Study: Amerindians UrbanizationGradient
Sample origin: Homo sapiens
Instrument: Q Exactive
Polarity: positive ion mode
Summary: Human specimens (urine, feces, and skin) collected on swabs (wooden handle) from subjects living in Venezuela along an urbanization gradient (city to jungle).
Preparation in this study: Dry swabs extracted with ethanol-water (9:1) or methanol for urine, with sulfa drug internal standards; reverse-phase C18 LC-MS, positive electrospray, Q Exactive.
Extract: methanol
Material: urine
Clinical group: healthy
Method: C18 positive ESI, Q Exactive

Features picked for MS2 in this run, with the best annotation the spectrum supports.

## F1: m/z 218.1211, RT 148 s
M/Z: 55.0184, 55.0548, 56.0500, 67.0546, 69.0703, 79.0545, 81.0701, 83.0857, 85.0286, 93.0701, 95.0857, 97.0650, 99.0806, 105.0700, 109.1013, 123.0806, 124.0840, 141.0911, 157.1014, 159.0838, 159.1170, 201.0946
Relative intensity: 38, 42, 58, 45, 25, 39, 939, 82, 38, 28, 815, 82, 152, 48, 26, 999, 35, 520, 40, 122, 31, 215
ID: Best ion formula, uncertain: C10H20NO2S+. (p = 0.68).
Assigned peaks: 55.0548 = C4H7+; 56.0500 = C3H6N+; 67.0546 = C5H7+; 81.0701 = C6H9+; 83.0857 = C6H11+; 95.0857 = C7H11+; 97.0650 = C6H9O+; 99.0806 = C6H11O+; 105.0700 = C8H9+; 123.0806 = C8H11O+ (loss of C2H9NOS); 141.0911 = C8H13O2+ (loss of C2H7NS); 159.0838 = C8H15OS+ (loss of C2H5NO); 201.0946 = C10H17O2S+ (loss of NH3)

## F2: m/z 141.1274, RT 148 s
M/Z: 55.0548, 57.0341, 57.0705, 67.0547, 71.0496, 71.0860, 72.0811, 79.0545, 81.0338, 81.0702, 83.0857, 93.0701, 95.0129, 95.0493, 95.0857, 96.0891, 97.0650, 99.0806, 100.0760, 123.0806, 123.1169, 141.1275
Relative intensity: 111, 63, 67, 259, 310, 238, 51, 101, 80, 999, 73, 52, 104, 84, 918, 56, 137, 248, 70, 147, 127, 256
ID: Ion formula C9H17O+; adduct and structure open. (p = 1.00).
Assigned peaks: 55.0548 = C4H7+ (loss of C5H10O); 57.0341 = C3H5O+ (loss of C6H12); 57.0705 = C4H9+ (loss of C5H8O); 67.0547 = C5H7+ (loss of C4H10O); 71.0496 = C4H7O+ (loss of C5H10); 71.0860 = C5H11+ (loss of C4H6O); 79.0545 = C6H7+ (loss of C3H10O); 81.0702 = C6H9+ (loss of C3H8O); 83.0857 = C6H11+ (loss of C3H6O); 93.0701 = C7H9+ (loss of C2H8O); 95.0857 = C7H11+ (loss of C2H6O); 97.0650 = C6H9O+ (loss of C3H8); 99.0806 = C6H11O+ (loss of C3H6); 123.1169 = C9H15+ (loss of H2O); 141.1275 = C9H17O+ precursor

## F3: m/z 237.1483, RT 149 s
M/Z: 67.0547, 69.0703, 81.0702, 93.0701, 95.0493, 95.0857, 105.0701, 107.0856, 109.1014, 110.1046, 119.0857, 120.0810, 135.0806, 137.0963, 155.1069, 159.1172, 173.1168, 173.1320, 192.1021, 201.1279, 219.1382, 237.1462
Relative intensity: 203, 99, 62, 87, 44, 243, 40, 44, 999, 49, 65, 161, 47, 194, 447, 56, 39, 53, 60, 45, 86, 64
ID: Formula only (level 4): ion C14H21O3+; adduct uncertain.
Assigned peaks: 67.0547 = C5H7+; 69.0703 = C5H9+; 81.0702 = C6H9+; 93.0701 = C7H9+; 95.0493 = C6H7O+; 95.0857 = C7H11+; 105.0701 = C8H9+; 107.0856 = C8H11+; 109.1014 = C8H13+; 119.0857 = C9H11+; 135.0806 = C9H11O+; 137.0963 = C9H13O+; 155.1069 = C9H15O2+ (loss of C5H6O); 159.1172 = C12H15+ (loss of C2H6O3); 173.1320 = C13H17+ (loss of CH2O2 + H2O); 201.1279 = C14H17O+ (loss of 2 H2O); 219.1382 = C14H19O2+ (loss of H2O); 237.1462 = C14H21O3+ precursor

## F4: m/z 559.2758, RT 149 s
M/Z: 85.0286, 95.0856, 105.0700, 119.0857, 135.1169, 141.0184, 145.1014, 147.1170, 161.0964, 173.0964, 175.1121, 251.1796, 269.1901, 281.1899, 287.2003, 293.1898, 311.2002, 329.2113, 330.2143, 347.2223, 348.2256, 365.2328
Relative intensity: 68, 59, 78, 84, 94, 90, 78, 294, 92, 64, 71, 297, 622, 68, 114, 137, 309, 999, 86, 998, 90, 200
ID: C27H43O12+; most likely C27H42O12 as [M+H]+. No structure assigned. Likely class: Steroids and steroid derivatives. (p = 0.95).
Assigned peaks: 85.0286 = C4H5O2+; 95.0856 = C7H11+; 105.0700 = C8H9+; 119.0857 = C9H11+; 135.1169 = C10H15+; 141.0184 = C6H5O4+; 145.1014 = C11H13+; 147.1170 = C11H15+; 161.0964 = C11H13O+; 173.0964 = C12H13O+; 175.1121 = C12H15O+; 251.1796 = C19H23+; 269.1901 = C19H25O+; 281.1899 = C20H25O+; 287.2003 = C19H27O2+; 293.1898 = C21H25O+; 329.2113 = C21H29O3+; 347.2223 = C21H31O4+; 365.2328 = C21H33O5+

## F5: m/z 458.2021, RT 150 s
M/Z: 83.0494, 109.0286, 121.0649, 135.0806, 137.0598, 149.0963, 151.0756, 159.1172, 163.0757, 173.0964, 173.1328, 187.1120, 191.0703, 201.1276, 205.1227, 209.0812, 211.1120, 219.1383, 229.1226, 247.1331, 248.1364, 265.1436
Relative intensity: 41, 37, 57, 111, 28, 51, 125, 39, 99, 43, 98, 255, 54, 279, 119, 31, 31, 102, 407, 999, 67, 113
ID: C21H32NO10+; most likely C21H28O10 as [M+NH4]+. No structure assigned. (p = 0.98).
Assigned peaks: 83.0494 = C5H7O+; 121.0649 = C8H9O+; 135.0806 = C9H11O+; 149.0963 = C10H13O+; 151.0756 = C9H11O2+; 163.0757 = C10H11O2+; 173.0964 = C12H13O+; 173.1328 = C13H17+; 187.1120 = C13H15O+; 191.0703 = C11H11O3+; 201.1276 = C14H17O+; 205.1227 = C13H17O2+; 219.1383 = C14H19O2+; 229.1226 = C15H17O2+; 247.1331 = C15H19O3+; 265.1436 = C15H21O4+

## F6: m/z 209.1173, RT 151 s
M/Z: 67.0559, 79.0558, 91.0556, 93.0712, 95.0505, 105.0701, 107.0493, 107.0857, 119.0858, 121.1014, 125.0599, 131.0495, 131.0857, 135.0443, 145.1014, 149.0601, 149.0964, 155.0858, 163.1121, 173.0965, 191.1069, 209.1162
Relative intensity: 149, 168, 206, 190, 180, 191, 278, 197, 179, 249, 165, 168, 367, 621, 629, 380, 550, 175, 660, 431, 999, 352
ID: Ion formula C12H17O3+; adduct and structure open. Possibly formed in the source. (p = 0.91).
Assigned peaks: 105.0701 = C8H9+; 107.0493 = C7H7O+; 107.0857 = C8H11+; 119.0858 = C9H11+ (loss of C3H6O3); 121.1014 = C9H13+ (loss of C3H4O3); 125.0599 = C7H9O2+ (loss of C5H8O); 131.0495 = C9H7O+ (loss of C3H10O2); 131.0857 = C10H11+ (loss of C2H6O3); 135.0443 = C8H7O2+ (loss of C4H10O); 145.1014 = C11H13+ (loss of CH2O2 + H2O); 149.0601 = C9H9O2+ (loss of C3H8O); 149.0964 = C10H13O+ (loss of C2H4O2); 155.0858 = C12H11+ (loss of 3 H2O); 163.1121 = C11H15O+ (loss of CH2O2); 173.0965 = C12H13O+ (loss of 2 H2O); 191.1069 = C12H15O2+ (loss of H2O); 209.1162 = C12H17O3+ precursor

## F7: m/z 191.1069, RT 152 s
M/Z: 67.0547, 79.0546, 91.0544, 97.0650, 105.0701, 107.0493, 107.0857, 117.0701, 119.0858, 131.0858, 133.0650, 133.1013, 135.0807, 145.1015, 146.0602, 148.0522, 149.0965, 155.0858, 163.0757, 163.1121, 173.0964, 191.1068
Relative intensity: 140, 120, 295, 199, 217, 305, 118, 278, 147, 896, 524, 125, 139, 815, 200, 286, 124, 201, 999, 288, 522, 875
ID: Ion formula C12H15O2+; adduct and structure open. Possibly formed in the source. (p = 1.00).
Assigned peaks: 67.0547 = C5H7+; 79.0546 = C6H7+; 91.0544 = C7H7+; 97.0650 = C6H9O+ (loss of C6H6O); 105.0701 = C8H9+ (loss of C4H6O2); 107.0493 = C7H7O+ (loss of C5H8O); 107.0857 = C8H11+ (loss of C4H4O2); 117.0701 = C9H9+ (loss of C3H6O2); 119.0858 = C9H11+ (loss of C3H4O2); 131.0858 = C10H11+ (loss of C2H4O2); 133.0650 = C9H9O+ (loss of C3H6O); 133.1013 = C10H13+ (loss of C2H2O2); 135.0807 = C9H11O+ (loss of C3H4O); 145.1015 = C11H13+ (loss of CH2O2); 148.0522 = C9H8O2+•; 149.0965 = C10H13O+ (loss of C2H2O); 155.0858 = C12H11+ (loss of 2 H2O); 163.0757 = C10H11O2+ (loss of C2H4); 163.1121 = C11H15O+ (loss of CO); 173.0964 = C12H13O+ (loss of H2O); 191.1068 = C12H15O2+ precursor

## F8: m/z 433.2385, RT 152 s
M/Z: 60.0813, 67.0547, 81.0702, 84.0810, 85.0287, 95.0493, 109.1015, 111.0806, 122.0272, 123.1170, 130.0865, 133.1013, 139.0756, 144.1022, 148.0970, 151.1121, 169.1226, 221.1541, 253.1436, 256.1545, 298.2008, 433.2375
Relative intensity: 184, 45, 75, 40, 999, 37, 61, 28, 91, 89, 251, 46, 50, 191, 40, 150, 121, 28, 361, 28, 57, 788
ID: C20H37N2O6S+; most likely C20H36N2O6S as [M+H]+. No structure assigned. (p = 0.93).
Assigned peaks: 60.0813 = C3H10N+; 67.0547 = C5H7+; 81.0702 = C6H9+; 85.0287 = C4H5O2+; 109.1015 = C8H13+; 122.0272 = C3H8NO2S+; 123.1170 = C9H15+; 130.0865 = C6H12NO2+; 133.1013 = C10H13+; 139.0756 = C8H11O2+; 144.1022 = C7H14NO2+; 148.0970 = C6H14NO3+; 151.1121 = C10H15O+; 169.1226 = C10H17O2+; 253.1436 = C14H21O4+; 298.2008 = C16H28NO4+; 433.2375 = C20H37N2O6S+ precursor
Structure candidates for C20H36N2O6S [M+H]+, most likely first: CCCCCC=CC(CC(=O)OC(CC(=O)[O-])C[N+](C)(C)C)SCC(N)C(=O)O (in silico) 14%; CCCCCC=CC(CC(=O)OC(CCC(=O)[O-])[N+](C)(C)C)SCC(N)C(=O)O (in silico) 3%; none of these 83%

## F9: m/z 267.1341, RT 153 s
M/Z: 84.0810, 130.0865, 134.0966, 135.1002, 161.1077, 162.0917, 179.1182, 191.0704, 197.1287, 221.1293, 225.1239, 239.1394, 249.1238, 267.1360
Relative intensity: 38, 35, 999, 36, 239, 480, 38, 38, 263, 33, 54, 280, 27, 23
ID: C13H19N2O4+; most likely C13H18N2O4 as [M+H]+. No structure assigned. Likely class: Carboxylic acids and derivatives. (p = 0.91).
Assigned peaks: 134.0966 = C9H12N+; 161.1077 = C10H13N2+; 162.0917 = C10H12NO+; 197.1287 = C10H17N2O2+ (loss of C3H2O2); 225.1239 = C11H17N2O3+ (loss of C2H2O); 239.1394 = C12H19N2O3+ (loss of CO); 267.1360 = C13H19N2O4+ precursor
Structure candidates for C13H18N2O4 [M+H]+, most likely first: CC(=O)NC(CCCCn1cccc1C=O)C(=O)O (in silico) 19%; none of these 81%

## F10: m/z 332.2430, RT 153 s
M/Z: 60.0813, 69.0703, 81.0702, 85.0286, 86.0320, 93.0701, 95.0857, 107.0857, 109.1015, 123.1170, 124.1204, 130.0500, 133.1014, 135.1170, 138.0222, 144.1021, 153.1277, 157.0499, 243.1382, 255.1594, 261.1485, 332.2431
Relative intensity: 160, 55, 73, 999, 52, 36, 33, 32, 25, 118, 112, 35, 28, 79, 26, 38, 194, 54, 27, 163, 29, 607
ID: Level 3: CAR 10:0;O | C17H33NO5 | [M+H]+.
Assigned peaks: 60.0813 = C3H10N+; 69.0703 = C5H9+; 81.0702 = C6H9+; 85.0286 = C4H5O2+; 123.1170 = C9H15+; 135.1170 = C10H15+; 153.1277 = C10H17O+; 157.0499 = C7H9O4+; 255.1594 = C14H23O4+ (loss of C3H11NO); 332.2431 = C17H34NO5+ precursor

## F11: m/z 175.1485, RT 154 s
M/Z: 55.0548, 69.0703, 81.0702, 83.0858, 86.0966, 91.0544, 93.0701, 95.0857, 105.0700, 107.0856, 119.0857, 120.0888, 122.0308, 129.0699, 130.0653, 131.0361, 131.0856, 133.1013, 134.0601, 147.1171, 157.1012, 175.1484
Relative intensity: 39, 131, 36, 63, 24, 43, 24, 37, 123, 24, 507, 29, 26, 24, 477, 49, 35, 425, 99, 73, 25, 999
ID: Ion formula C13H19+; adduct and structure open. (p = 0.91).
Assigned peaks: 55.0548 = C4H7+; 69.0703 = C5H9+; 81.0702 = C6H9+ (loss of C7H10); 83.0858 = C6H11+ (loss of C7H8); 91.0544 = C7H7+ (loss of C6H12); 93.0701 = C7H9+ (loss of C6H10); 95.0857 = C7H11+ (loss of C6H8); 105.0700 = C8H9+ (loss of C5H10); 107.0856 = C8H11+ (loss of C5H8); 119.0857 = C9H11+ (loss of C4H8); 131.0856 = C10H11+ (loss of C3H8); 133.1013 = C10H13+ (loss of C3H6); 147.1171 = C11H15+ (loss of C2H4); 175.1484 = C13H19+ precursor

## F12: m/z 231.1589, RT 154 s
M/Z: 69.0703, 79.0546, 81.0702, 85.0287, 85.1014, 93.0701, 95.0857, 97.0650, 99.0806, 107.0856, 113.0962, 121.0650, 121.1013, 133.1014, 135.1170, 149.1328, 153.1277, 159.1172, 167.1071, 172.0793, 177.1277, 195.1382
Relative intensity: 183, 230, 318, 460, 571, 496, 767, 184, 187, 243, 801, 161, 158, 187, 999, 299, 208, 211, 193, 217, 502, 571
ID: C12H23O4+; most likely C12H22O4 as [M+H]+. No structure assigned. (p = 0.98).
Assigned peaks: 69.0703 = C5H9+; 79.0546 = C6H7+; 81.0702 = C6H9+; 85.0287 = C4H5O2+; 85.1014 = C6H13+; 93.0701 = C7H9+; 95.0857 = C7H11+; 97.0650 = C6H9O+; 99.0806 = C6H11O+; 107.0856 = C8H11+; 113.0962 = C7H13O+; 121.0650 = C8H9O+; 121.1013 = C9H13+; 133.1014 = C10H13+ (loss of C2H10O4); 135.1170 = C10H15+ (loss of C2H8O4); 149.1328 = C11H17+ (loss of CH6O4); 153.1277 = C10H17O+ (loss of C2H6O3); 159.1172 = C12H15+ (loss of H8O4); 167.1071 = C10H15O2+ (loss of C2H8O2); 177.1277 = C12H17O+ (loss of 3 H2O); 195.1382 = C12H19O2+ (loss of 2 H2O)

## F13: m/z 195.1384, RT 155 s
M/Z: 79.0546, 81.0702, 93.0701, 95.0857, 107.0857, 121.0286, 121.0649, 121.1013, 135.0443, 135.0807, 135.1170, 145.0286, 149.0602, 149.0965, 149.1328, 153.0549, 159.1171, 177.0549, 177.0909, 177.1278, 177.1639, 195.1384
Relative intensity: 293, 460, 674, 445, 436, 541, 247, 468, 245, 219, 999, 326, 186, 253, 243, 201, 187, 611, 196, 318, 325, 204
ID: Ion formula C12H19O2+; adduct and structure open. Possibly formed in the source. (p = 1.00).
Assigned peaks: 79.0546 = C6H7+; 81.0702 = C6H9+; 93.0701 = C7H9+; 95.0857 = C7H11+; 107.0857 = C8H11+ (loss of C4H8O2); 121.0649 = C8H9O+ (loss of C4H10O); 121.1013 = C9H13+ (loss of C3H6O2); 135.0807 = C9H11O+ (loss of C3H8O); 135.1170 = C10H15+ (loss of C2H4O2); 149.0965 = C10H13O+ (loss of C2H6O); 149.1328 = C11H17+ (loss of CH2O2); 159.1171 = C12H15+ (loss of 2 H2O); 177.1278 = C12H17O+ (loss of H2O); 195.1384 = C12H19O2+ precursor

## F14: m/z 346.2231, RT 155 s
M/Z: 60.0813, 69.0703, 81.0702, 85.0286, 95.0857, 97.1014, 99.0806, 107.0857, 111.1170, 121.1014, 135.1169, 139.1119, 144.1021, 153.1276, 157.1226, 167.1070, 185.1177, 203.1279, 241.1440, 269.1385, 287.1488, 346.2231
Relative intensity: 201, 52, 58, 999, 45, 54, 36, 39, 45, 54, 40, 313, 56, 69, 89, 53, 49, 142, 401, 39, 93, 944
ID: Level 3: CAR 10:1;O2 | C17H31NO6 | [M+H]+. The places of the oxygens and of any double bond are not determined.
Assigned peaks: 60.0813 = C3H10N+; 69.0703 = C5H9+; 81.0702 = C6H9+; 85.0286 = C4H5O2+; 95.0857 = C7H11+; 97.1014 = C7H13+; 111.1170 = C8H15+; 121.1014 = C9H13+; 139.1119 = C9H15O+; 144.1021 = C7H14NO2+; 153.1276 = C10H17O+; 157.1226 = C9H17O2+; 167.1070 = C10H15O2+; 185.1177 = C10H17O3+; 203.1279 = C10H19O4+; 241.1440 = C13H21O4+; 287.1488 = C14H23O6+ (loss of C3H9N); 346.2231 = C17H32NO6+ precursor

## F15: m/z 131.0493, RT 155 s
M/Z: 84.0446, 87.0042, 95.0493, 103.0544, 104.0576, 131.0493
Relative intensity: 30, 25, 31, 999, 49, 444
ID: Ion formula C9H7O+; adduct and structure open. (p = 1.00).
Assigned peaks: 103.0544 = C8H7+ (loss of CO); 131.0493 = C9H7O+ precursor

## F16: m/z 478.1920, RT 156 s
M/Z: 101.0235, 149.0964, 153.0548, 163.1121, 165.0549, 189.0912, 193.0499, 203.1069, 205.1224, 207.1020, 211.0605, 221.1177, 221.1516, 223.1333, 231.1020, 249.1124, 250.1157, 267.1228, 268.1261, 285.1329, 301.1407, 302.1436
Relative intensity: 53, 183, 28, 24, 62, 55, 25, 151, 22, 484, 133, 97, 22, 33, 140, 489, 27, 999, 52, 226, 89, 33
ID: C20H32NO12+; most likely C20H28O12 as [M+NH4]+. No structure assigned. (p = 0.99).
Assigned peaks: 101.0235 = C4H5O3+; 149.0964 = C10H13O+; 165.0549 = C9H9O3+; 189.0912 = C12H13O2+; 203.1069 = C13H15O2+; 207.1020 = C12H15O3+; 211.0605 = C10H11O5+; 221.1177 = C13H17O3+; 231.1020 = C14H15O3+; 249.1124 = C14H17O4+; 267.1228 = C14H19O5+; 285.1329 = C14H21O6+

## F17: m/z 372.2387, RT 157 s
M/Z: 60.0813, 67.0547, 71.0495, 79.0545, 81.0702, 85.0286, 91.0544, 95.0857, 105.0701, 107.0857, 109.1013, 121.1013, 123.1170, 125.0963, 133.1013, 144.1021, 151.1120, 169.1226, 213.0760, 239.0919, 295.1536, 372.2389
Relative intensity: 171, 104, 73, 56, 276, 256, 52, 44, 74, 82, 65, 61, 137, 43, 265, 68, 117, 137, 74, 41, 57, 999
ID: Fragments are those of a acylcarnitine. Mass fits CAR 12:2;O2, C19H33NO6, as [M+H]+. Only the carbons, unsaturation and extra oxygens of the chain are known.
Assigned peaks: 60.0813 = C3H10N+; 67.0547 = C5H7+; 71.0495 = C4H7O+; 79.0545 = C6H7+; 81.0702 = C6H9+; 85.0286 = C4H5O2+; 91.0544 = C7H7+; 95.0857 = C7H11+; 105.0701 = C8H9+; 107.0857 = C8H11+; 109.1013 = C8H13+; 121.1013 = C9H13+; 123.1170 = C9H15+; 125.0963 = C8H13O+; 133.1013 = C10H13+; 144.1021 = C7H14NO2+; 151.1120 = C10H15O+; 169.1226 = C10H17O2+; 213.0760 = C10H13O5+; 295.1536 = C16H23O5+ (loss of C3H11NO); 372.2389 = C19H34NO6+ precursor

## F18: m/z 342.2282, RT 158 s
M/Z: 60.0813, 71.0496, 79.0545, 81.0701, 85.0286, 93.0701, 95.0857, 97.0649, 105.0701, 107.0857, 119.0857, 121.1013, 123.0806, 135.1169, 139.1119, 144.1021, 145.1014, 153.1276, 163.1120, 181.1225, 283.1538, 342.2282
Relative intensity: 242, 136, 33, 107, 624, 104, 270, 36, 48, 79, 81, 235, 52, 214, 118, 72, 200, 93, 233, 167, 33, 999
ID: [M+H]+ of CAR 11:2;O, C18H31NO5 (rule-based lipid annotation).
Assigned peaks: 60.0813 = C3H10N+; 71.0496 = C4H7O+; 79.0545 = C6H7+; 81.0701 = C6H9+; 85.0286 = C4H5O2+; 93.0701 = C7H9+; 95.0857 = C7H11+; 97.0649 = C6H9O+; 105.0701 = C8H9+; 107.0857 = C8H11+; 119.0857 = C9H11+; 121.1013 = C9H13+; 123.0806 = C8H11O+; 135.1169 = C10H15+; 139.1119 = C9H15O+; 144.1021 = C7H14NO2+; 145.1014 = C11H13+; 153.1276 = C10H17O+; 163.1120 = C11H15O+; 181.1225 = C11H17O2+; 283.1538 = C15H23O5+ (loss of C3H9N); 342.2282 = C18H32NO5+ precursor

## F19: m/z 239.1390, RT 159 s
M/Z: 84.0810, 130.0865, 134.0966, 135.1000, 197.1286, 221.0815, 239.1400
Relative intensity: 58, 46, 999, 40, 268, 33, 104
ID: C12H19N2O3+; most likely C12H18N2O3 as [M+H]+. No structure assigned. Likely class: Carboxylic acids and derivatives. (p = 0.98).
Assigned peaks: 84.0810 = C5H10N+; 130.0865 = C6H12NO2+; 134.0966 = C9H12N+; 197.1286 = C10H17N2O2+ (loss of C2H2O); 239.1400 = C12H19N2O3+ precursor
Structure candidates for C12H18N2O3 [M+H]+, most likely first: CC(=O)NC(CCCCn1cccc1)C(=O)O (in silico) 13%; CC(=O)c1cccn1CCCCC(N)C(=O)O (in silico) 6%; none of these 81%

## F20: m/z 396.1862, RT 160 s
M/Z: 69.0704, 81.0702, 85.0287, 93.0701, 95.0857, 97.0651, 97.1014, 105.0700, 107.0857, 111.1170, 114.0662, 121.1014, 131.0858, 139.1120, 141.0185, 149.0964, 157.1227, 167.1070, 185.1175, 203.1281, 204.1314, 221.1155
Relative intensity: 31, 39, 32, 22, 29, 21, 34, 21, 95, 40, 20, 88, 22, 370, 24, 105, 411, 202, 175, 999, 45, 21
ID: C16H30NO10+; most likely C16H26O10 as [M+NH4]+. No structure assigned. Likely class: Fatty Acyls. (p = 0.94).
Assigned peaks: 107.0857 = C8H11+; 121.1014 = C9H13+; 139.1120 = C9H15O+; 149.0964 = C10H13O+; 157.1227 = C9H17O2+; 167.1070 = C10H15O2+; 185.1175 = C10H17O3+; 203.1281 = C10H19O4+

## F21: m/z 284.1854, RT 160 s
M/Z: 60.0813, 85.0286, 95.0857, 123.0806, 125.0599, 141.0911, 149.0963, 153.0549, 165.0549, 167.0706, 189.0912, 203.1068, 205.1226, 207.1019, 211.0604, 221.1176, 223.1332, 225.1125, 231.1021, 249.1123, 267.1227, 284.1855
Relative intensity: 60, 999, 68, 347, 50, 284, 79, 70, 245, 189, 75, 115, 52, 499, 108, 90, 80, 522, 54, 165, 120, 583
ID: Fragments are those of a acylcarnitine. Mass fits CAR 8:2, C15H25NO4, as [M+H]+.
Assigned peaks: 60.0813 = C3H10N+; 85.0286 = C4H5O2+; 95.0857 = C7H11+; 123.0806 = C8H11O+; 125.0599 = C7H9O2+; 141.0911 = C8H13O2+; 149.0963 = C10H13O+; 153.0549 = C8H9O3+; 167.0706 = C9H11O3+; 189.0912 = C12H13O2+ (loss of C3H13NO2); 203.1068 = C13H15O2+ (loss of C2H11NO2); 205.1226 = C13H17O2+ (loss of C2H9NO2); 207.1019 = C12H15O3+ (loss of C3H11NO); 221.1176 = C13H17O3+ (loss of C2H9NO); 223.1332 = C13H19O3+ (loss of C2H7NO); 225.1125 = C12H17O4+ (loss of C3H9N); 284.1855 = C15H26NO4+ precursor

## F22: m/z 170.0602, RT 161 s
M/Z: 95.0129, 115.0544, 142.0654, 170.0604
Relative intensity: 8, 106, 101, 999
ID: Ion formula C11H8NO+; adduct and structure open. (p = 1.00).
Assigned peaks: 115.0544 = C9H7+ (loss of C2HNO); 142.0654 = C10H8N+ (loss of CO); 170.0604 = C11H8NO+ precursor
Structure candidates for C11H9NO2 [M+H-H2O]+, most likely first: 3-amino-2-naphthoic acid, Nc1cc2ccccc2cc1C(=O)O 28%; none of these 72%

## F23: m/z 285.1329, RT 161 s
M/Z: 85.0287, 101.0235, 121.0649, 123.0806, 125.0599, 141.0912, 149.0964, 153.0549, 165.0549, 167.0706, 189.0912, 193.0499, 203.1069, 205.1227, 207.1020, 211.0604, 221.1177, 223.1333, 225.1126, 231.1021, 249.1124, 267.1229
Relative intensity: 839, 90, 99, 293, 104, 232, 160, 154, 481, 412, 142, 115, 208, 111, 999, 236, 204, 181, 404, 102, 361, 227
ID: C14H21O6+; most likely C14H20O6 as [M+H]+. No structure assigned. (p = 0.98).
Assigned peaks: 85.0287 = C4H5O2+; 101.0235 = C4H5O3+; 121.0649 = C8H9O+; 123.0806 = C8H11O+; 125.0599 = C7H9O2+; 141.0912 = C8H13O2+; 149.0964 = C10H13O+; 153.0549 = C8H9O3+; 165.0549 = C9H9O3+; 167.0706 = C9H11O3+; 189.0912 = C12H13O2+ (loss of C2H8O4); 203.1069 = C13H15O2+ (loss of CH6O4); 205.1227 = C13H17O2+ (loss of CH4O4); 207.1020 = C12H15O3+ (loss of C2H6O3); 211.0604 = C10H11O5+ (loss of C4H10O); 221.1177 = C13H17O3+ (loss of CH2O2 + H2O); 223.1333 = C13H19O3+ (loss of CH2O3); 225.1126 = C12H17O4+ (loss of C2H4O2); 231.1021 = C14H15O3+ (loss of 3 H2O); 249.1124 = C14H17O4+ (loss of 2 H2O); 267.1229 = C14H19O5+ (loss of H2O)
Structure candidates for C14H20O6 [M+H]+, most likely first: Cc1c(CCCC(C)O)oc(CCC(=O)O)c1C(=O)O 21%; none of these 79%

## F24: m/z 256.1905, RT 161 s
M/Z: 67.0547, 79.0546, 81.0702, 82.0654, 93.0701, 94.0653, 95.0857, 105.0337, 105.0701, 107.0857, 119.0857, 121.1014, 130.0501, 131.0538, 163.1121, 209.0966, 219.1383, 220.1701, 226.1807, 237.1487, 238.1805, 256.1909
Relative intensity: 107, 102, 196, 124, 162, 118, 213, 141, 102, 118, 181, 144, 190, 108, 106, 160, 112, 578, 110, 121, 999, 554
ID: Ion formula C14H26NO3+; adduct and structure open. (p = 0.99).
Assigned peaks: 67.0547 = C5H7+; 79.0546 = C6H7+; 81.0702 = C6H9+; 82.0654 = C5H8N+; 93.0701 = C7H9+; 94.0653 = C6H8N+; 95.0857 = C7H11+; 105.0337 = C7H5O+; 105.0701 = C8H9+; 107.0857 = C8H11+; 119.0857 = C9H11+; 121.1014 = C9H13+; 130.0501 = C5H8NO3+; 163.1121 = C11H15O+ (loss of C3H11NO2); 220.1701 = C14H22NO+ (loss of 2 H2O); 226.1807 = C13H24NO2+ (loss of CH2O); 238.1805 = C14H24NO2+ (loss of H2O); 256.1909 = C14H26NO3+ precursor

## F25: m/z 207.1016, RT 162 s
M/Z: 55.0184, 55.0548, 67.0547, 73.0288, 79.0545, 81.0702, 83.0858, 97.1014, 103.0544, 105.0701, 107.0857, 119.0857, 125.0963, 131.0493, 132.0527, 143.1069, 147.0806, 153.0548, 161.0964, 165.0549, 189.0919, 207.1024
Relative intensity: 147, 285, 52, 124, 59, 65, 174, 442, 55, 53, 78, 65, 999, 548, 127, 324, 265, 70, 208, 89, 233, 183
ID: Ion formula C12H15O3+; adduct and structure open. (p = 0.91).
Assigned peaks: 55.0184 = C3H3O+; 55.0548 = C4H7+; 67.0547 = C5H7+; 73.0288 = C3H5O2+; 79.0545 = C6H7+; 81.0702 = C6H9+; 83.0858 = C6H11+; 103.0544 = C8H7+; 105.0701 = C8H9+; 107.0857 = C8H11+; 119.0857 = C9H11+ (loss of C3H4O3); 125.0963 = C8H13O+ (loss of C4H2O2); 131.0493 = C9H7O+ (loss of C3H8O2); 147.0806 = C10H11O+ (loss of C2H4O2); 153.0548 = C8H9O3+ (loss of C4H6); 161.0964 = C11H13O+ (loss of CH2O2); 165.0549 = C9H9O3+ (loss of C3H6); 189.0919 = C12H13O2+ (loss of H2O); 207.1024 = C12H15O3+ precursor
